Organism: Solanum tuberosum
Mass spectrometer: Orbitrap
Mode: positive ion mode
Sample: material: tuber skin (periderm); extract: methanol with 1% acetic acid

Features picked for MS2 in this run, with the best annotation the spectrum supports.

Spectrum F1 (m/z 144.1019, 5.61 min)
strong (>30%): 98.0969 [C6H12N+]
medium (5-30%): 88.0237 72.0816 [C4H10N+] 116.9721 79.0185 [C5H3O+] 84.0450 [C4H6NO+] 84.9603 144.1021 [C7H14NO2+ precursor] 120.9651 98.0604 [C5H8NO+] 81.0705 [C6H9+] 56.9657 121.9665 85.0289 [C4H5O2+] 117.9798 55.0551 [C4H7+] 116.1073 [C6H14NO+] 102.0667 70.0659 [C4H8N+]
weak (<5%): 60.0452 [C2H6NO+] 102.9704 80.0167 91.0279 58.9432 70.0134 97.0288 59.0613 111.9645
Annotation: Composition C7H14NO2+; not identified further. Likely class: Carboxylic acids and derivatives. Confidence 1.00.

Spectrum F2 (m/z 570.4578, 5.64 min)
strong (>30%): 89.0603 [C4H9O2+] 133.0861 [C6H13O3+] 371.2271 [C16H35O9+]
medium (5-30%): 570.4573 [C29H64NO9+ precursor] 177.1122 [C8H17O4+] 553.4323 [C29H61O9+] 71.0864 [C5H11+]
weak (<5%): 57.0707 [C4H9+] 87.0446 283.1754 91.9630 73.0654
Annotation: C29H64NO9+; most likely C29H60O9 as [M+NH4]+. No structure assigned. Likely class: Organooxygen compounds. Confidence 0.95.
Candidates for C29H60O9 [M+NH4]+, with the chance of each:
  0.26 CCCCCCCCCCCC(C)OCCOCCOCCOCCOCCOCCOCCOCCO
  0.14 CCCCCCCCCCCCCOCCOCCOCCOCCOCCOCCOCCOCCO
  0.04 CCCCCCCCCCC(CC)OCCOCCOCCOCCOCCOCCOCCOCCO (in silico)
  0.03 CCCCCCC(CCCCCC)OCCOCCOCCOCCOCCOCCOCCOCCO (in silico)
  0.53 not listed

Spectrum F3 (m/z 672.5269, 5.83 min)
strong (>30%): 89.0604 [C4H9O2+] 133.0862 [C6H13O3+] 459.2806 [C20H43O11+]
medium (5-30%): 672.5262 [C34H74NO11+ precursor] 177.1124 [C8H17O4+] 87.0446 [C4H7O2+]
weak (<5%): 107.0706 [C4H11O3+] 91.9631 327.2002 400.0636 588.9199
Annotation: C34H74NO11+; most likely C34H70O11 as [M+NH4]+. No structure assigned. Likely class: Organooxygen compounds. Confidence 0.91.
Candidates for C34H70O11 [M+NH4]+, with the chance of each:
  0.28 CCCCCCCCCCCCCCOCCOCCOCCOCCOCCOCCOCCOCCOCCOCCO
  0.05 CCCCCCCCCCCCC(C)OCCOCCOCCOCCOCCOCCOCCOCCOCCOCCO (in silico)
  0.67 not listed
